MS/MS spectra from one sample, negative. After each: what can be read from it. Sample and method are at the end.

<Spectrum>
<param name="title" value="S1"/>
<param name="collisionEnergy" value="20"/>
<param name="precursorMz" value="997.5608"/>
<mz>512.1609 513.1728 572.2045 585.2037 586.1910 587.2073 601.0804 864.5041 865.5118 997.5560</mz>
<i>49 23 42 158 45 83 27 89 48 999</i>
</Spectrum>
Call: Not annotated. Eluted at 325 s.

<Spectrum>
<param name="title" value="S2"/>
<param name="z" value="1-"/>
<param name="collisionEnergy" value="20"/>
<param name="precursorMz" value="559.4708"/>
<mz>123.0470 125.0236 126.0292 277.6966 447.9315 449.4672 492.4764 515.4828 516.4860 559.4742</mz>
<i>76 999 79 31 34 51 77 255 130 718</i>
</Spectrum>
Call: Assigned ions: 515.4828 C35H63O2-, 125.0236 C6H5O3-. Likely formula C36H64O4 ([M-H]-, ion C36H63O4-). Estimated probability 0.92. Eluted at 328 s.
Possible structures for C36H64O4 [M-H]- (probability): CCCCCCCCCCCCCCCCCCCCCCCCCCCCCC(=O)c1c(O)cc(O)cc1O (in silico), p=0.12; something else, p=0.88

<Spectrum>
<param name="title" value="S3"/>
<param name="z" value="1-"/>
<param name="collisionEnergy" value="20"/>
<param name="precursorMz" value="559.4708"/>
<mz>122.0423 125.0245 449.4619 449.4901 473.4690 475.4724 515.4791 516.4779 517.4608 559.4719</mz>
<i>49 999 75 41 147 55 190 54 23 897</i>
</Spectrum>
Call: Assigned ions: 515.4791 C35H63O2-, 473.4690 C33H61O-, 125.0245 C6H5O3-. Likely formula C36H64O4 ([M-H]-, ion C36H63O4-). Estimated probability 0.93. Eluted at 328 s.
Possible structures for C36H64O4 [M-H]- (probability): CCCCCCCCCCCCCCCCCCCCCCCCCCCCCC(=O)c1c(O)cc(O)cc1O (in silico), p=0.12; something else, p=0.88

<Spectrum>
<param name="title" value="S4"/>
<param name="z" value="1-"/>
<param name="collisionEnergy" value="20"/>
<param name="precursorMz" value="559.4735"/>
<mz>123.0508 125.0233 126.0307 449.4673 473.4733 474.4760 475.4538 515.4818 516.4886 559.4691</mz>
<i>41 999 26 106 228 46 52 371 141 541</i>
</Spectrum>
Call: Fragments: 515.4818 C35H63O2-, 475.4538 C32H59O2-, 473.4733 C33H61O-, 125.0233 C6H5O3-. Likely formula C36H64O4 ([M-H]-, ion C36H63O4-). Estimated probability 0.95. Eluted at 329 s.
Possible structures for C36H64O4 [M-H]- (probability): CCCCCCCCCCCCCCCCCCCCCCCCCCCCCC(=O)c1c(O)cc(O)cc1O (in silico), p=0.20; something else, p=0.80

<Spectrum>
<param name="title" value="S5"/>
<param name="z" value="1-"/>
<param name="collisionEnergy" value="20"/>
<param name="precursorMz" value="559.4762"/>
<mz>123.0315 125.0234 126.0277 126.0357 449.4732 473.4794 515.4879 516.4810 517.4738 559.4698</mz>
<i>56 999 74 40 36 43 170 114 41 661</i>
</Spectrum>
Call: Main product ions: 515.4879 C35H63O2-, 125.0234 C6H5O3-. Likely formula C36H64O4 ([M-H]-, ion C36H63O4-). Estimated probability 0.91. Eluted at 330 s.
Possible structures for C36H64O4 [M-H]- (probability): CCCCCCCCCCCCCCCCCCCCCCCCCCCCCC(=O)c1c(O)cc(O)cc1O (in silico), p=0.18; something else, p=0.82

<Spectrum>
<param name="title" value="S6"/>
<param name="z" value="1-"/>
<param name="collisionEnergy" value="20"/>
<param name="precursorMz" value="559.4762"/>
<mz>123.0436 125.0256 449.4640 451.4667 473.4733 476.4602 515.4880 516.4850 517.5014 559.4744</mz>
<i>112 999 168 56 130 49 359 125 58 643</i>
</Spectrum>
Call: Fragments: 515.4880 C35H63O2-, 473.4733 C33H61O-, 125.0256 C6H5O3-, 123.0436 C7H7O2-. Likely formula C36H64O4 ([M-H]-, ion C36H63O4-). Estimated probability 0.92. Eluted at 330 s.
Possible structures for C36H64O4 [M-H]- (probability): CCCCCCCCCCCCCCCCCCCCCCCCCCCCCC(=O)c1c(O)cc(O)cc1O (in silico), p=0.12; something else, p=0.88

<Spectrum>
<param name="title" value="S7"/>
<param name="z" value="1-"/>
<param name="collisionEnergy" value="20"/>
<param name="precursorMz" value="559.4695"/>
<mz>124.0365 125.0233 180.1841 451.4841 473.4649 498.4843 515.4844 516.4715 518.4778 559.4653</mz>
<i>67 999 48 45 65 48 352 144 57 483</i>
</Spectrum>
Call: Main product ions: 515.4844 C35H63O2-, 125.0233 C6H5O3-. Likely formula C36H64O4 ([M-H]-, ion C36H63O4-). Estimated probability 0.91. Eluted at 331 s.
Possible structures for C36H64O4 [M-H]- (probability): CCCCCCCCCCCCCCCCCCCCCCCCCCCCCC(=O)c1c(O)cc(O)cc1O (in silico), p=0.12; something else, p=0.88

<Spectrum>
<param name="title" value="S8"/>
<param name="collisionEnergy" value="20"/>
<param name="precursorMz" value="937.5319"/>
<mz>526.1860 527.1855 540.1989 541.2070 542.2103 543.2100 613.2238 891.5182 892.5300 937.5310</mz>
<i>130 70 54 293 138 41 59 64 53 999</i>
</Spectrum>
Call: No annotation. Eluted at 333 s.

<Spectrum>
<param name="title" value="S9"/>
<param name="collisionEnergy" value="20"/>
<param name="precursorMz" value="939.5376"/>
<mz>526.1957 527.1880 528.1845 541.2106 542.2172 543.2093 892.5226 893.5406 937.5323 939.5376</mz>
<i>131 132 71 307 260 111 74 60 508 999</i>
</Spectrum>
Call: Not annotated. Eluted at 334 s.

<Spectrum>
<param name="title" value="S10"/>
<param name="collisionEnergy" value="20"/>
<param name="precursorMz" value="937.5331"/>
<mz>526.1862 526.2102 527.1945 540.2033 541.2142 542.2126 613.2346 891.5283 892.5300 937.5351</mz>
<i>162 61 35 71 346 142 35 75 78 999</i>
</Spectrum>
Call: Unassigned. Eluted at 337 s.

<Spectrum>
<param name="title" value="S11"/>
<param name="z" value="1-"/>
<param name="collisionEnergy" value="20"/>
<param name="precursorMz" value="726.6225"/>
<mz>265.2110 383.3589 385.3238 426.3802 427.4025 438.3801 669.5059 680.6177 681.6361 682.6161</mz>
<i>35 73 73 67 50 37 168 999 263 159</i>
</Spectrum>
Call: The ion is C43H84NO7-. Class: Sphingolipids. Estimated probability 1.00. Eluted at 341 s.

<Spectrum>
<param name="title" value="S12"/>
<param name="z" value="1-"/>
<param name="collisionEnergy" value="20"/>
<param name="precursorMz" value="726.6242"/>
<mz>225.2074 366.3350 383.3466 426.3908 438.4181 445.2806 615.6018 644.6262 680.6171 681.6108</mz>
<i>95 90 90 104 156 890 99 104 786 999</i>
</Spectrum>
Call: Peaks explained: 681.6108 C42H81O6-, 680.6171 C42H82NO5-, 644.6262 C39H82NO5-, 615.6018 C42H79O2-, 426.3908 C26H52NO3-, 366.3350 C23H44NO2-. The ion is C43H84NO7-. Class: Sphingolipids. Estimated probability 0.90. Eluted at 341 s.

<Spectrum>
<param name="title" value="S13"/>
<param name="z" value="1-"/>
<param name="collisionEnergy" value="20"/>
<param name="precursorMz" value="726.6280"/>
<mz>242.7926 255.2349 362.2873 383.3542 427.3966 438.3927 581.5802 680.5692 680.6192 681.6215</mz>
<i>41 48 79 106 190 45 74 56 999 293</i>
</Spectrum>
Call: Fragments: 680.6192 C42H82NO5-, 581.5802 C38H77O3-, 383.3542 C24H47O3-. The ion is C43H84NO7-. Class: Sphingolipids. Estimated probability 1.00. Eluted at 343 s.

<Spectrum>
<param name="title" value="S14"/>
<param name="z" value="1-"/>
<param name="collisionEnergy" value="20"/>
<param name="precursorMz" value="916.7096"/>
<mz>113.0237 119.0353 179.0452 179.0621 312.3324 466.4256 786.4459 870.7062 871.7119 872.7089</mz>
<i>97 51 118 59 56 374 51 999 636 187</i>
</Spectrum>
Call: Peaks explained: 870.7062 C50H96NO10-, 466.4256 C29H56NO3-. The ion is C51H98NO12-. Class: Sphingolipids. Estimated probability 0.92. Eluted at 344 s.

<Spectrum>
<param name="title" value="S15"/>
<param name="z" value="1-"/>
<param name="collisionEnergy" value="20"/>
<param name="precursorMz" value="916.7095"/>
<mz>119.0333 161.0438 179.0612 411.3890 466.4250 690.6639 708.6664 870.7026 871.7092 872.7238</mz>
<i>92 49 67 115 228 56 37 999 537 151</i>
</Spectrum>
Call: Fragments: 870.7026 C50H96NO10-, 466.4250 C29H56NO3-. The ion is C51H98NO12-. Class: Sphingolipids. Estimated probability 1.00. Eluted at 345 s.

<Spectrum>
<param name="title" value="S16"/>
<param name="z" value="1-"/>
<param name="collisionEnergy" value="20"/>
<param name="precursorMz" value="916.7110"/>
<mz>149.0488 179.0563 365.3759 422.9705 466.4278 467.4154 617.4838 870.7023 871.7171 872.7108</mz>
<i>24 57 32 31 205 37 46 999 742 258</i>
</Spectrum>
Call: The ion is C51H98NO12-. Class: Sphingolipids. Estimated probability 1.00. Eluted at 346 s.

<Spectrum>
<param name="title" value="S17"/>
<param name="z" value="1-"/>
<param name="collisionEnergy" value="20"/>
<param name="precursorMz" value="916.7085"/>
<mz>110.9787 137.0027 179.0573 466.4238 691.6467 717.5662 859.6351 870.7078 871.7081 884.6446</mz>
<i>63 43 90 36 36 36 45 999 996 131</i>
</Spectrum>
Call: Fragments: 870.7078 C50H96NO10-, 179.0573 C6H11O6-. The ion is C51H98NO12-. Estimated probability 0.99. Eluted at 347 s.

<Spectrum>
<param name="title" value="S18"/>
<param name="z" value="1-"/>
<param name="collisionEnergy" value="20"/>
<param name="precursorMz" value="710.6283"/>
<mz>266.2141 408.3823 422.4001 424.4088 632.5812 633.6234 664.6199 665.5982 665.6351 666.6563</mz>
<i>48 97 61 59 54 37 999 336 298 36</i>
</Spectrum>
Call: Fragment formulas: 664.6199 C42H82NO4-, 632.5812 C37H78NO6-, 422.4001 C27H52NO2-, 408.3823 C26H50NO2-. The ion is C43H84NO6-. Class: Sphingolipids. Estimated probability 0.92. Eluted at 355 s.

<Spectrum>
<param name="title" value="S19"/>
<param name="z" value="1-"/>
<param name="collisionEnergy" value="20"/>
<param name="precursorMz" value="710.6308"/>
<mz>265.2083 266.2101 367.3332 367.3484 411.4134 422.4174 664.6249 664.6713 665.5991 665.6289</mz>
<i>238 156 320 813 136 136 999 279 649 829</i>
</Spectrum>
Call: Fragment formulas: 664.6249 C42H82NO4-, 367.3332 C27H43-, 266.2101 C16H28NO2-. The ion is C43H84NO6-. Class: Sphingolipids. Estimated probability 0.98. Eluted at 357 s.

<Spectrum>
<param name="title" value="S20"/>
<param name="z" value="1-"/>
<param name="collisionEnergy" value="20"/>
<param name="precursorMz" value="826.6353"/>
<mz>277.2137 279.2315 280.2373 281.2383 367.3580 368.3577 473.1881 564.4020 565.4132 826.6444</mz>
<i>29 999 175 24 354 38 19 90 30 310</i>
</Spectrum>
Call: Assigned ions: 564.4020 C29H59NO7P-, 367.3580 C24H47O2-, 279.2315 C18H31O2-. [M-H]- of PE 18:2_24:0, C47H90NO8P (rule-based lipid annotation). Eluted at 360 s.

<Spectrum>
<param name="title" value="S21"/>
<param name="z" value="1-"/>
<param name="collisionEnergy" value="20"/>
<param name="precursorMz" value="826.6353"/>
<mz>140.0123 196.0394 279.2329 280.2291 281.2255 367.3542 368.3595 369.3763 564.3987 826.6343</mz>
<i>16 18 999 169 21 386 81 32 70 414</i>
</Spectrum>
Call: Assigned ions: 367.3542 C24H47O2-, 280.2291 C17H30NO2-, 279.2329 C18H31O2-. phosphatidylethanolamine; PE 18:2_24:0; C47H90NO8P; [M-H]-. Eluted at 360 s.

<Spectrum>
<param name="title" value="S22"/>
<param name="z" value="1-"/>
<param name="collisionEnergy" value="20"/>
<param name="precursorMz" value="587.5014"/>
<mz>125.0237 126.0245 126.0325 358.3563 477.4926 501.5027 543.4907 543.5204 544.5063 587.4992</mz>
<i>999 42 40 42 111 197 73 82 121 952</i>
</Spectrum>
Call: Likely formula C38H68O4 ([M-H]-, ion C38H67O4-). Estimated probability 0.95. Eluted at 360 s.
Possible structures for C38H68O4 [M-H]- (probability): CCCCCCCCCCCCCCCCCCCCCCCCCCCCCCCC(=O)c1c(O)cc(O)cc1O (in silico), p=0.10; something else, p=0.90

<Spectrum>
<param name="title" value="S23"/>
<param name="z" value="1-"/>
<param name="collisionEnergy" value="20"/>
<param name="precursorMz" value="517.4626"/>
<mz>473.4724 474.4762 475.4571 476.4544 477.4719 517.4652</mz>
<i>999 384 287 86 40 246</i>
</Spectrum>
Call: Main product ions: 475.4571 C32H59O2-, 473.4724 C33H61O-. Likely formula C34H62O3 ([M-H]-, ion C34H61O3-). Class: Pyrans. Estimated probability 0.99. Eluted at 361 s.
Possible structures for C34H62O3 [M-H]- (probability): CCCCCCCCCCCCCCCCCCCCCCCCCCCCCc1cc(O)cc(=O)o1 (in silico), p=0.13; CCCCCCCCCCCCCCCCCCCCCCCCCCC(C)Cc1cc(O)cc(=O)o1 (in silico), p=0.03; something else, p=0.84

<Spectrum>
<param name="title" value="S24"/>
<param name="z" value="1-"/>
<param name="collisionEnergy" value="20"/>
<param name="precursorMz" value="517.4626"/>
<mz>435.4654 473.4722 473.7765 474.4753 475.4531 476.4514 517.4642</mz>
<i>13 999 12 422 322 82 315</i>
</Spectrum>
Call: Likely formula C34H62O3 ([M-H]-, ion C34H61O3-). Class: Pyrans. Estimated probability 0.99. Eluted at 361 s.
Possible structures for C34H62O3 [M-H]- (probability): CCCCCCCCCCCCCCCCCCCCCCCCCCCCCc1cc(O)cc(=O)o1 (in silico), p=0.13; CCCCCCCCCCCCCCCCCCCCCCCCCCC(C)Cc1cc(O)cc(=O)o1 (in silico), p=0.03; something else, p=0.84

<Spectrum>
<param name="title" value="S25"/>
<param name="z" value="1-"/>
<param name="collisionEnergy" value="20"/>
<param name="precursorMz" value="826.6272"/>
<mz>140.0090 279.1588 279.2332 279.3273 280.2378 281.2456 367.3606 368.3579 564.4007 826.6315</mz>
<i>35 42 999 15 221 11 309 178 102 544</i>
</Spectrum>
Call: Main product ions: 564.4007 C29H59NO7P-, 367.3606 C24H47O2-, 279.2332 C18H31O2-. Likely formula C47H90NO8P ([M-H]-, ion C47H89NO8P-). Class: Glycerophospholipids. Estimated probability 1.00. Eluted at 361 s.

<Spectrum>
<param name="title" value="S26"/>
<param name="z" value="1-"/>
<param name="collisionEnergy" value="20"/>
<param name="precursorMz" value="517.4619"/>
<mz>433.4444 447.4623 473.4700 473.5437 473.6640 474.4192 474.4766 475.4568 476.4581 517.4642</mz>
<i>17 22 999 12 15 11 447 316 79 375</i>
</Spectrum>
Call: Fragment formulas: 475.4568 C32H59O2-, 473.4700 C33H61O-. Likely formula C34H62O3 ([M-H]-, ion C34H61O3-). Class: Pyrans. Estimated probability 0.99. Eluted at 362 s.
Possible structures for C34H62O3 [M-H]- (probability): CCCCCCCCCCCCCCCCCCCCCCCCCCCCCc1cc(O)cc(=O)o1 (in silico), p=0.13; CCCCCCCCCCCCCCCCCCCCCCCCCCC(C)Cc1cc(O)cc(=O)o1 (in silico), p=0.03; something else, p=0.84

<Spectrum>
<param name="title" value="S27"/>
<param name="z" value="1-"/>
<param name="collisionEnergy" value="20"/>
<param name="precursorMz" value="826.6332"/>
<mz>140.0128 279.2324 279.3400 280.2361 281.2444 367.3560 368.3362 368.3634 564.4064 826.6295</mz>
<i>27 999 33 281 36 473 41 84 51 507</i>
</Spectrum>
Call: Main product ions: 564.4064 C29H59NO7P-, 368.3362 C26H42N-, 367.3560 C24H47O2-, 279.2324 C18H31O2-. [M-H]- of PE 18:2_24:0, C47H90NO8P (rule-based lipid annotation). Eluted at 362 s.

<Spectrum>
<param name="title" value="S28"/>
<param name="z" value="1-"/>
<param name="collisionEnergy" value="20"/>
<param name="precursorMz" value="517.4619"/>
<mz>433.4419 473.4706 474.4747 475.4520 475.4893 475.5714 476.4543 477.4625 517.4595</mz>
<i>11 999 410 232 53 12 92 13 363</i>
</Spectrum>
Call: Main product ions: 475.4520 C32H59O2-, 473.4706 C33H61O-. Likely formula C34H62O3 ([M-H]-, ion C34H61O3-). Class: Pyrans. Estimated probability 0.99. Eluted at 362 s.
Possible structures for C34H62O3 [M-H]- (probability): CCCCCCCCCCCCCCCCCCCCCCCCCCCCCc1cc(O)cc(=O)o1 (in silico), p=0.13; CCCCCCCCCCCCCCCCCCCCCCCCCCC(C)Cc1cc(O)cc(=O)o1 (in silico), p=0.03; something else, p=0.84

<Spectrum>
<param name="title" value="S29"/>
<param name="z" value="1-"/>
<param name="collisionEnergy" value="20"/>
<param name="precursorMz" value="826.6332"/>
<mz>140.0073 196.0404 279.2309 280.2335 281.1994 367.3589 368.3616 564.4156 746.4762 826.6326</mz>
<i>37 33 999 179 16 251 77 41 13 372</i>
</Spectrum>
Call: Peaks explained: 367.3589 C24H47O2-, 279.2309 C18H31O2-. Level 3: PE 18:2_24:0 | C47H90NO8P | [M-H]-. Eluted at 362 s.

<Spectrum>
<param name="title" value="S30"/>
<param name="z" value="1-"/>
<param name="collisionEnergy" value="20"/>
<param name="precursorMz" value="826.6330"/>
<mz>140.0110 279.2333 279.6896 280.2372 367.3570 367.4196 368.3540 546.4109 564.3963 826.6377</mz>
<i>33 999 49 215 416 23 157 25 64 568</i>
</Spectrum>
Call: Fragment formulas: 367.3570 C24H47O2-, 279.2333 C18H31O2-. Level 3: PE 18:2_24:0 | C47H90NO8P | [M-H]-. Eluted at 363 s.

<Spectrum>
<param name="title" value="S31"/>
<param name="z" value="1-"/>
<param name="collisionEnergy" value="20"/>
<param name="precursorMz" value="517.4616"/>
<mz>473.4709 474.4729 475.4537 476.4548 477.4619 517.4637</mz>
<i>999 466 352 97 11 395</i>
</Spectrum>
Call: Main product ions: 475.4537 C32H59O2-, 473.4709 C33H61O-. Likely formula C34H62O3 ([M-H]-, ion C34H61O3-). Class: Pyrans. Estimated probability 0.99. Eluted at 363 s.
Possible structures for C34H62O3 [M-H]- (probability): CCCCCCCCCCCCCCCCCCCCCCCCCCCCCc1cc(O)cc(=O)o1 (in silico), p=0.13; CCCCCCCCCCCCCCCCCCCCCCCCCCC(C)Cc1cc(O)cc(=O)o1 (in silico), p=0.03; something else, p=0.84

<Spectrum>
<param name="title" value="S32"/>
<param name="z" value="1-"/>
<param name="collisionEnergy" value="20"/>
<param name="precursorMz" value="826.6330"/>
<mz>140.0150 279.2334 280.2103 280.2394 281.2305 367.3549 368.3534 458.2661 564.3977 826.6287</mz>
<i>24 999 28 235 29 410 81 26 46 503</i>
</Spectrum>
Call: Fragments: 564.3977 C29H59NO7P-, 368.3534 C23H46NO2-, 367.3549 C24H47O2-, 279.2334 C18H31O2-. phosphatidylethanolamine; PE 18:2_24:0; C47H90NO8P; [M-H]-. Chain lengths come from the fragments; sn-positions and double-bond positions are open. Eluted at 363 s.

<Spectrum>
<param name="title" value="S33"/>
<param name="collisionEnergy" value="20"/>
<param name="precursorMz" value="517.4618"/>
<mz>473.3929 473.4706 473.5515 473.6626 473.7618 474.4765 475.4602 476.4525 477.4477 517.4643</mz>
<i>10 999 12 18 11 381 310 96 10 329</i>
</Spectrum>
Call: Unassigned. Eluted at 363 s.

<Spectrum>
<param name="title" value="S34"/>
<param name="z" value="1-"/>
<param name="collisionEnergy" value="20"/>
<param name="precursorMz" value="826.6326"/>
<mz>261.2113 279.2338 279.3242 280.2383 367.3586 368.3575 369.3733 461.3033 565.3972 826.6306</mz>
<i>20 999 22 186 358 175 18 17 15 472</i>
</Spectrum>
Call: Fragments: 367.3586 C24H47O2-, 279.2338 C18H31O2-. Likely formula C47H90NO8P ([M-H]-, ion C47H89NO8P-). Class: Glycerophospholipids. Estimated probability 1.00. Eluted at 363 s.

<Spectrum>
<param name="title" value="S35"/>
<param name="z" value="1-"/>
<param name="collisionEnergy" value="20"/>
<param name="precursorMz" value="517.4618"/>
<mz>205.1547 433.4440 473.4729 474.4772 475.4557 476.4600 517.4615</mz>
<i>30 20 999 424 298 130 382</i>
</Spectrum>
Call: Fragment formulas: 475.4557 C32H59O2-, 473.4729 C33H61O-. Likely formula C34H62O3 ([M-H]-, ion C34H61O3-). Class: Pyrans. Estimated probability 0.99. Eluted at 364 s.
Possible structures for C34H62O3 [M-H]- (probability): CCCCCCCCCCCCCCCCCCCCCCCCCCCCCc1cc(O)cc(=O)o1 (in silico), p=0.13; CCCCCCCCCCCCCCCCCCCCCCCCCCC(C)Cc1cc(O)cc(=O)o1 (in silico), p=0.03; something else, p=0.84

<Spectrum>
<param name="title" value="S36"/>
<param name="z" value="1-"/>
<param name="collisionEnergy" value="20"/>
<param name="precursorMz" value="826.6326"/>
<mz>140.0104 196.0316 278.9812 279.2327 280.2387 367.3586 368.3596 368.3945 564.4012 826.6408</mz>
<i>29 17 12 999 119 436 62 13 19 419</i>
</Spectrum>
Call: Assigned ions: 367.3586 C24H47O2-, 279.2327 C18H31O2-. Level 3: PE 18:2_24:0 | C47H90NO8P | [M-H]-. Eluted at 364 s.

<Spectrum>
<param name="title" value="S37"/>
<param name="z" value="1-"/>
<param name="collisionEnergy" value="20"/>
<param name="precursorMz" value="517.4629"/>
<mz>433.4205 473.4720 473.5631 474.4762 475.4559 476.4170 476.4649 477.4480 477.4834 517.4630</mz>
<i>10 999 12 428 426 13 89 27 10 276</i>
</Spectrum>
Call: Assigned ions: 475.4559 C32H59O2-, 473.4720 C33H61O-. Likely formula C34H62O3 ([M-H]-, ion C34H61O3-). Class: Pyrans. Estimated probability 0.99. Eluted at 364 s.
Possible structures for C34H62O3 [M-H]- (probability): CCCCCCCCCCCCCCCCCCCCCCCCCCCCCc1cc(O)cc(=O)o1 (in silico), p=0.13; CCCCCCCCCCCCCCCCCCCCCCCCCCC(C)Cc1cc(O)cc(=O)o1 (in silico), p=0.03; something else, p=0.84

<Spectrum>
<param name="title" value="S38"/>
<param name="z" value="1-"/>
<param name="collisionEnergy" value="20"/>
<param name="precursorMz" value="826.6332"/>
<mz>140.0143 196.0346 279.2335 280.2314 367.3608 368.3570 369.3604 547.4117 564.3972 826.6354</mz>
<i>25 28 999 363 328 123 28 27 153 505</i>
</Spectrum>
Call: Peaks explained: 564.3972 C29H59NO7P-, 367.3608 C24H47O2-, 279.2335 C18H31O2-. Likely formula C47H90NO8P ([M-H]-, ion C47H89NO8P-). Class: Glycerophospholipids. Estimated probability 1.00. Eluted at 365 s.

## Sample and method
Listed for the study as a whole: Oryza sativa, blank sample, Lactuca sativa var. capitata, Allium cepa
Acquired on: Waters Xevo G2 Q-Tof
Sample metadata: organism: Glebionis coronaria; tissue: leaf, stem; growth med: soil (promix and vermiculite)
Title: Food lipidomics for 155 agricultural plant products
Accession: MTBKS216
